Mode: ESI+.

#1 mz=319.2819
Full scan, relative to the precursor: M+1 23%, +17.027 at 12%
83.0849  27.1 [C6H11+]
85.1007  58.0 [C6H13+]
87.0796  7.6 [C5H11O+]
97.1007  16.3 [C7H13+]
98.9146  7.9
103.0748  100.0 [C5H11O2+]
137.1642  6.9
166.2129  7.0
172.8451  7.2
206.8279  8.2
What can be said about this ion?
Likely formula C18H38O4 ([M+H]+, ion C18H39O4+). Likely class: Organooxygen compounds. Confidence 0.94. tR 410 s. Energy setting: 27.
Ranked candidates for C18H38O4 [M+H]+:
1-[2-[2-(2-methoxyethoxy)ethoxy]ethoxy]undecane, CCCCCCCCCCCOCCOCCOCCOC: 11%
something else: 89%

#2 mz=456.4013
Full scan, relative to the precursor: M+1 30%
85.0280  62.6 [C4H5O2+]
144.1010  2.6 [C7H14NO2+]
227.1990  9.9 [C14H27O2+]
256.2617  13.0 [C16H34NO+]
295.2974  2.2
397.3284  13.2 [C24H45O4+]
456.4015  100.0 [precursor]
What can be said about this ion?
Ion formula C27H54NO4+; adduct and structure open. Likely class: Fatty Acyls. Confidence 1.00. tR 411 s. Energy setting: 27.

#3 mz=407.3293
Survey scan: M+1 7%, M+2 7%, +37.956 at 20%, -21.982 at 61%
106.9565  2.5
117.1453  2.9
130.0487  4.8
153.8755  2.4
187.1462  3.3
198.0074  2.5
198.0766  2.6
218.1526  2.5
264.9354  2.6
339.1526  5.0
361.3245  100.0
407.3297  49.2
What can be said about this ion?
No confident match or formula. tR 416 s. Energy setting: 27.

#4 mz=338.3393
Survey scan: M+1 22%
81.0695  44.8 [C6H9+]
83.0851  68.7 [C6H11+]
95.0850  58.3 [C7H11+]
97.0643  24.7 [C6H9O+]
97.1007  100.0 [C7H13+]
100.0751  30.3 [C5H10NO+]
109.1006  37.8 [C8H13+]
111.0799  28.7 [C7H11O+]
111.1162  40.3 [C8H15+]
114.0907  35.0 [C6H12NO+]
121.1004  41.7 [C9H13+]
123.1160  25.5 [C9H15+]
128.1061  26.2 [C7H14NO+]
135.1159  60.7 [C10H15+]
149.1314  41.7 [C11H17+]
303.3023  37.7 [C22H39+]
321.3128  34.9 [C22H41O+]
338.3391  47.2 [precursor]
Identity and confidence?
Ion formula C22H44NO+; adduct and structure open. Likely class: Fatty Acyls. Possibly formed in the source. Confidence 1.00. tR 417 s. Energy setting: 27.

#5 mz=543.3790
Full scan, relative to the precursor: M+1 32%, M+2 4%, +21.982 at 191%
102.0366  5.5 [C4H8NS+]
114.0366  5.6 [C5H8NS+]
131.0629  8.2 [C5H11N2S+]
132.0469  8.2 [C5H10NOS+]
146.9809  9.5
149.0733  67.4 [C5H13N2OS+]
184.0954  2.7
246.2142  2.4
261.1254  10.9
265.2511  9.7 [C18H33O+]
294.2771  15.4 [C19H36NO+]
319.2606  7.5 [C21H35O2+]
336.2639  4.1
336.2872  100.0 [C21H38NO2+]
338.2751  3.6
413.3167  86.7
484.2471  6.4
525.3682  73.4 [C29H53N2O4S+]
What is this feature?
Likely formula C29H54N2O5S ([M+H]+, ion C29H55N2O5S+). Likely class: Fatty Acyls. Confidence 0.94. tR 417 s. Energy setting: 27.
Ranked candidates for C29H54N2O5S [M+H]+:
CCCCCCCCC=CCCCCCCCC(=O)SCCNC(=O)CCNC(=O)C(O)C(C)(C)CO (in silico): 17%
something else: 83%

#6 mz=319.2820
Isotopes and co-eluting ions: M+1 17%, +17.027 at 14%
81.0690  6.9 [C6H9+]
83.0850  24.8 [C6H11+]
85.1007  73.2 [C6H13+]
90.1047  7.3
94.9734  7.1
97.1007  16.7 [C7H13+]
103.0747  100.0 [C5H11O2+]
157.8107  8.4
253.3098  6.7
Identity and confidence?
Likely formula C18H38O4 ([M+H]+, ion C18H39O4+). Likely class: Organooxygen compounds. Confidence 0.94. tR 418 s. Energy setting: 27.
Ranked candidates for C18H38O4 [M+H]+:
1-[2-[2-(2-methoxyethoxy)ethoxy]ethoxy]undecane, CCCCCCCCCCCOCCOCCOCCOC: 11%
something else: 89%

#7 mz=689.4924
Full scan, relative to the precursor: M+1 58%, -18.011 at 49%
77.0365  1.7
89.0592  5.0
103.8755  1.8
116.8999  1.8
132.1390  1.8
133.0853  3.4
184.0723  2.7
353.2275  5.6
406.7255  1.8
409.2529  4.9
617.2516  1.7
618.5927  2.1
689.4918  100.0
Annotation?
Not annotated. tR 420 s. Energy setting: 27.

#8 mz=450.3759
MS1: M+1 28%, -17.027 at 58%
75.0436  11.0 [C3H7O2+]
81.0693  4.9 [C6H9+]
83.0850  3.9
85.1004  5.2 [C6H13+]
95.0850  10.8 [C7H11+]
97.1003  7.3 [C7H13+]
109.1003  6.0 [C8H13+]
111.1158  6.5 [C8H15+]
123.1155  6.2 [C9H15+]
131.0693  18.9 [C6H11O3+]
137.1316  6.4 [C10H17+]
151.1465  2.9
190.1139  2.5
267.2663  16.0
283.2622  2.6
285.2770  3.1
341.3024  100.0 [C21H41O3+]
415.3386  37.0 [C24H47O5+]
Which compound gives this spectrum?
Likely formula C24H48O6 ([M+NH4]+, ion C24H52NO6+). Likely class: Glycerolipids. Confidence 1.00. tR 421 s. Energy setting: 27.
Ranked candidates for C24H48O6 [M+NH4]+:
3-(2,3-Dihydroxypropoxy)-2-hydroxypropyl stearate, CCCCCCCCCCCCCCCCCC(=O)OCC(O)COCC(O)CO: 49%
CCCCCCCCCCCCCCCCCC(=O)OC(CO)COCC(O)CO: 9%
CC(C)CCCCCCCCCCCCCCC(=O)OCC(O)COCC(O)CO: 7%
[2-(2,3-dihydroxypropoxy)-3-hydroxypropyl] octadecanoate, CCCCCCCCCCCCCCCCCC(=O)OCC(CO)OCC(O)CO: 4%
something else: 31%

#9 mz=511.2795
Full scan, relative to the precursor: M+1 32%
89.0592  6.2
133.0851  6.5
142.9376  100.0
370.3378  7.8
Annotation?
No confident match or formula. tR 421 s. Energy setting: 27.

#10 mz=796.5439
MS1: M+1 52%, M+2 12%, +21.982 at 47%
86.0958  3.0
184.0721  100.0 [C5H15NO4P+]
655.4860  10.1
778.5333  2.0
What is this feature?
Likely formula C44H78NO9P ([M+H]+, ion C44H79NO9P+). Likely class: Glycerophospholipids. Confidence 0.95. tR 422 s. Energy setting: 27.

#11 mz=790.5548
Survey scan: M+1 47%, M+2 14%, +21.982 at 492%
86.0957  3.5
89.0591  3.9
133.0850  4.4
184.0721  100.0 [C5H15NO4P+]
607.4308  2.6
790.5544  2.7 [precursor]
Identity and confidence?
Likely formula C42H80NO10P ([M+H]+, ion C42H81NO10P+). Likely class: Glycerophospholipids. Confidence 0.91. tR 422 s. Energy setting: 27.

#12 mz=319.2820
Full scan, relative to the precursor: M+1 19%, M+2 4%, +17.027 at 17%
83.0849  21.2 [C6H11+]
85.1007  62.1 [C6H13+]
97.1005  13.0 [C7H13+]
103.0748  100.0 [C5H11O2+]
111.1025  6.3
165.8959  6.8
258.0516  6.3
Identity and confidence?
Likely formula C18H38O4 ([M+H]+, ion C18H39O4+). Likely class: Organooxygen compounds. Confidence 0.95. tR 425 s. Energy setting: 27.
Ranked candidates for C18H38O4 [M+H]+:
1-[2-[2-(2-methoxyethoxy)ethoxy]ethoxy]undecane, CCCCCCCCCCCOCCOCCOCCOC: 11%
something else: 89%

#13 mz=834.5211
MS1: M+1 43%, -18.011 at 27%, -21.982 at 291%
86.0960  8.3 [C5H12N+]
89.0590  3.6
133.0849  3.6
146.9807  3.3
184.0720  42.9
563.3655  2.3
651.4553  100.0
775.4464  23.0 [C41H69NaO10P+]
834.5233  4.5 [precursor]
Best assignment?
Ion formula C44H78NNaO10P+; adduct and structure open. Likely class: Glycerophospholipids. This ion alone may not settle the call. Confidence 0.93. tR 426 s. Energy setting: 27.

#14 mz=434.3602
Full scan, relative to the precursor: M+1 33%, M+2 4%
81.0695  36.5 [C6H9+]
83.0487  14.0 [C5H7O+]
93.0694  16.1 [C7H9+]
95.0850  43.8 [C7H11+]
107.0849  31.4 [C8H11+]
109.1006  100.0 [C8H13+]
119.0848  19.0 [C9H11+]
121.1005  40.3 [C9H13+]
123.1161  28.8 [C9H15+]
127.1110  25.2 [C8H15O+]
133.1004  18.9 [C10H13+]
135.1160  29.7 [C10H15+]
137.1317  13.2 [C10H17+]
147.1159  22.9 [C11H15+]
149.1315  29.0 [C11H17+]
159.1158  15.4 [C12H15+]
161.1314  16.8 [C12H17+]
163.1471  13.7 [C12H19+]
Annotation?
Likely formula C27H44O3 ([M+NH4]+, ion C27H48NO3+). Likely class: Prenol lipids. Confidence 0.75. tR 427 s. Energy setting: 27.
Ranked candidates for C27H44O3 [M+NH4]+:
Secalciferol, C=C1CCC(O)CC1=CC=C1CCCC2(C)C1CCC2C(C)CCC(O)C(C)(C)O: 11%
something else: 89%

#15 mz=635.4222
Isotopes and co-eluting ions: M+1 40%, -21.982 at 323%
130.0490  1.8 [C5H8NO3+]
158.9626  2.0
217.0799  4.1
226.9498  5.8
273.1049  3.1
283.1265  1.4
323.1931  1.4
335.2177  1.7
337.2319  1.5
339.1885  10.6
341.2037  9.8
355.1829  1.4
357.1982  5.8
463.3126  3.0
479.3091  1.7
536.2951  1.5
617.4106  16.4 [C33H58N2NaO7+]
635.4209  100.0 [precursor]
What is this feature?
Ion C33H60N2NaO8+; neutral C33H60N2O8, RDBE 5; structure open. tR 427 s. Energy setting: 27.

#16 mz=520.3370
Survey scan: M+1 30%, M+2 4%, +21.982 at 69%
104.1065  8.0 [C5H14NO+]
184.0721  100.0 [C5H15NO4P+]
What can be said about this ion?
LPC 18:2, C26H50NO7P, [M+H]+; lysophosphatidylcholine by its class-specific fragments. The chain is known only by its carbons and double bonds. tR 427 s. Energy setting: 27.

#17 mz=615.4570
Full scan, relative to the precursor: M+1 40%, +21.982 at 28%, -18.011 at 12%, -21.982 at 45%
89.0590  4.4
102.1190  1.3
133.0849  4.2
165.1079  1.3
308.7276  1.0
316.9173  1.4
317.2057  1.8 [C15H29N2O5+]
319.2216  3.9 [C15H31N2O5+]
335.2168  4.2 [C15H31N2O6+]
344.2772  1.1 [C19H38NO4+]
416.2540  1.1
597.4445  26.9 [C33H61N2O7+]
615.4536  100.0 [precursor]
Best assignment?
C33H63N2O8+ fits the precursor and fragments; [M+H]+ of C33H62N2O8. Structure not assigned. tR 427 s. Energy setting: 27.

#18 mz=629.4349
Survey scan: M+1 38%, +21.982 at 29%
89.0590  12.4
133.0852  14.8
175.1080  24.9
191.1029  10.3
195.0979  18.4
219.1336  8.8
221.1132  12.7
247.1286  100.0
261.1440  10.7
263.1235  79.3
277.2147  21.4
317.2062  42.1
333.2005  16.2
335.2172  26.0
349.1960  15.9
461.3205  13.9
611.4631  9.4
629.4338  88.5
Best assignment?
No confident match or formula. tR 429 s. Energy setting: 27.

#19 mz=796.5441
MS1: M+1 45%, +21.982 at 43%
86.0960  2.8
124.9990  2.3
184.0721  100.0 [C5H15NO4P+]
655.4869  5.6
Which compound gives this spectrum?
Likely formula C44H78NO9P ([M+H]+, ion C44H79NO9P+). Likely class: Glycerophospholipids. Confidence 0.96. tR 429 s. Energy setting: 27.

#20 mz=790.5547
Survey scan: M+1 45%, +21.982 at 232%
86.0960  3.7
184.0721  100.0 [C5H15NO4P+]
Which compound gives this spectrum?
Likely formula C42H80NO10P ([M+H]+, ion C42H81NO10P+). Likely class: Glycerophospholipids. Confidence 0.93. tR 429 s. Energy setting: 27.

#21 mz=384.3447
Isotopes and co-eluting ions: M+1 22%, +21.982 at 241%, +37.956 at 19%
81.0695  15.1 [C6H9+]
83.0851  23.9 [C6H11+]
95.0850  23.3 [C7H11+]
97.1007  32.9 [C7H13+]
100.0751  10.0 [C5H10NO+]
109.1006  17.2 [C8H13+]
111.1162  22.4 [C8H15+]
114.0907  15.6 [C6H12NO+]
121.1004  17.2 [C9H13+]
123.1161  12.9 [C9H15+]
128.0699  11.6 [C6H10NO2+]
128.1062  10.6 [C7H14NO+]
135.1161  20.8 [C10H15+]
149.1315  20.0 [C11H17+]
163.1470  11.6 [C12H19+]
303.3023  46.2 [C22H39+]
321.3127  49.3 [C22H41O+]
338.3391  100.0 [C22H44NO+]
Which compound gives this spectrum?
Likely formula C23H45NO3 ([M+H]+, ion C23H46NO3+). Confidence 0.93. tR 430 s. Energy setting: 27.
Ranked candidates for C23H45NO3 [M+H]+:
23-amino-23-oxotricosanoic acid, NC(=O)CCCCCCCCCCCCCCCCCCCCCC(=O)O: 13%
something else: 87%

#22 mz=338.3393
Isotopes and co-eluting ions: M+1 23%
81.0695  43.5 [C6H9+]
83.0851  77.1 [C6H11+]
95.0850  55.5 [C7H11+]
97.0643  22.7 [C6H9O+]
97.1007  100.0 [C7H13+]
100.0751  29.4 [C5H10NO+]
107.0849  24.6 [C8H11+]
109.1006  41.7 [C8H13+]
111.0798  25.3 [C7H11O+]
111.1162  41.5 [C8H15+]
114.0908  30.8 [C6H12NO+]
121.1005  44.3 [C9H13+]
123.1161  25.6 [C9H15+]
135.1160  55.4 [C10H15+]
149.1315  43.8 [C11H17+]
303.3026  41.3 [C22H39+]
321.3127  30.7 [C22H41O+]
338.3395  47.6 [precursor]
Best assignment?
Ion formula C22H44NO+; adduct and structure open. Likely class: Fatty Acyls. Possibly formed in the source. Confidence 1.00. tR 432 s. Energy setting: 27.

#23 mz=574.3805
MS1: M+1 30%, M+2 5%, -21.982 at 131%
81.0692  2.0
86.0959  9.1 [C5H12N+]
95.0848  3.0
104.1064  71.8 [C5H14NO+]
146.9809  17.6 [C2H5NaO4P+]
147.1155  4.4 [C11H15+]
278.2180  3.5
369.3335  10.2 [C23H45O3+]
515.3072  100.0 [C25H49NaO7P+]
556.4407  2.1
574.3793  14.7 [precursor]
What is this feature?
Likely formula C28H58NO7P ([M+Na]+, ion C28H58NNaO7P+). Likely class: Glycerophospholipids. Confidence 0.97. tR 433 s. Energy setting: 27.

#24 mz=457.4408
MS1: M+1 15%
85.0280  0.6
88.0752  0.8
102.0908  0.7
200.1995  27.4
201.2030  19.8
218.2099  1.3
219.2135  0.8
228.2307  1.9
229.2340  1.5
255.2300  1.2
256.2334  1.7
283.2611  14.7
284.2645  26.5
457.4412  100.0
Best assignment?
No confident match or formula. tR 435 s. Energy setting: 27.

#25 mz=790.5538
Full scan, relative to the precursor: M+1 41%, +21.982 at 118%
86.0960  3.1
184.0720  100.0 [C5H15NO4P+]
What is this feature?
Likely formula C42H80NO10P ([M+H]+, ion C42H81NO10P+). Likely class: Glycerophospholipids. Confidence 0.94. tR 436 s. Energy setting: 27.

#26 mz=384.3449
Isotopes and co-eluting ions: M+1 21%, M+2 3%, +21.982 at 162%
81.0695  13.8 [C6H9+]
83.0851  22.4 [C6H11+]
95.0850  22.6 [C7H11+]
97.1006  35.4 [C7H13+]
100.0751  10.4 [C5H10NO+]
109.1005  18.6 [C8H13+]
111.1162  20.1 [C8H15+]
114.0908  14.3 [C6H12NO+]
121.1004  17.2 [C9H13+]
123.1161  11.6 [C9H15+]
128.1062  11.4 [C7H14NO+]
135.1160  21.1 [C10H15+]
139.1109  8.8 [C9H15O+]
149.1313  19.7 [C11H17+]
163.1471  11.0 [C12H19+]
303.3023  47.7 [C22H39+]
321.3128  47.9 [C22H41O+]
338.3391  100.0 [C22H44NO+]
Best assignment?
Likely formula C23H45NO3 ([M+H]+, ion C23H46NO3+). Confidence 0.93. tR 438 s. Energy setting: 27.
Ranked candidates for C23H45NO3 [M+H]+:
23-amino-23-oxotricosanoic acid, NC(=O)CCCCCCCCCCCCCCCCCCCCCC(=O)O: 13%
something else: 87%

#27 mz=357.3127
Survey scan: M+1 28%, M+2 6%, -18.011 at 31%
81.0695  25.9 [C6H9+]
83.0487  9.7 [C5H7O+]
93.0694  11.5 [C7H9+]
95.0850  31.5 [C7H11+]
107.0849  19.4 [C8H11+]
109.1006  100.0 [C8H13+]
119.0848  12.2 [C9H11+]
121.1005  25.2 [C9H13+]
123.1161  19.1 [C9H15+]
127.1110  25.9 [C8H15O+]
133.1004  12.7 [C10H13+]
135.1160  20.7 [C10H15+]
147.1159  13.0 [C11H15+]
149.1315  18.4 [C11H17+]
159.1158  9.8 [C12H15+]
161.1314  12.6 [C12H17+]
163.1471  10.8 [C12H19+]
357.3126  17.6 [precursor]
Best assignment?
Ion formula C25H41O+; adduct and structure open. Confidence 0.99. tR 439 s. Energy setting: 27.

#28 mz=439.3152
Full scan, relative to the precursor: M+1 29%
81.0695  12.8 [C6H9+]
83.0099  7.7 [C2H4NaO2+]
93.0695  2.4
95.0850  5.9 [C7H11+]
107.0848  3.3
109.1005  3.5
121.1004  4.0 [C9H13+]
123.1157  2.1
135.1157  2.0
137.1316  4.2 [C10H17+]
149.1313  2.5
379.2943  100.0 [C25H40NaO+]
439.3152  45.9 [precursor]
Annotation?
Likely formula C27H44O3 ([M+Na]+, ion C27H44NaO3+). Likely class: Prenol lipids. Confidence 0.95. tR 439 s. Energy setting: 27.
Ranked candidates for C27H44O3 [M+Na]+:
CC(=O)OCC=C(C)CCC=C(C)CCC(=O)C(C)CCC=C(C)CCC=C(C)C: 20%
CC(=O)OCC=C(C)CCC=C(C)C(O)CC=C(C)CCC=C(C)CCC=C(C)C: 5%
something else: 75%

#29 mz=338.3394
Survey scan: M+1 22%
81.0694  46.3 [C6H9+]
83.0851  68.7 [C6H11+]
95.0850  58.7 [C7H11+]
97.0643  25.9 [C6H9O+]
97.1006  100.0 [C7H13+]
100.0751  26.0 [C5H10NO+]
107.0850  26.2 [C8H11+]
109.1006  39.8 [C8H13+]
111.0798  28.5 [C7H11O+]
111.1162  53.5 [C8H15+]
114.0907  29.6 [C6H12NO+]
121.1004  43.4 [C9H13+]
135.1159  53.8 [C10H15+]
149.1314  39.1 [C11H17+]
163.1470  26.0 [C12H19+]
303.3026  41.5 [C22H39+]
321.3127  34.3 [C22H41O+]
338.3395  46.9 [precursor]
Best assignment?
Ion formula C22H44NO+; adduct and structure open. Likely class: Fatty Acyls. Possibly formed in the source. Confidence 1.00. tR 439 s. Energy setting: 27.

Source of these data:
Species: Helicoverpa armigera
Mass spectrometer: Thermo Fusion Tribrid Orbitrap
Medium: artificial diet
Treatment: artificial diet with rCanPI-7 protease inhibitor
Time: mid response (12-24 h)
Material: whole larvae
Method: positive mode
Sample: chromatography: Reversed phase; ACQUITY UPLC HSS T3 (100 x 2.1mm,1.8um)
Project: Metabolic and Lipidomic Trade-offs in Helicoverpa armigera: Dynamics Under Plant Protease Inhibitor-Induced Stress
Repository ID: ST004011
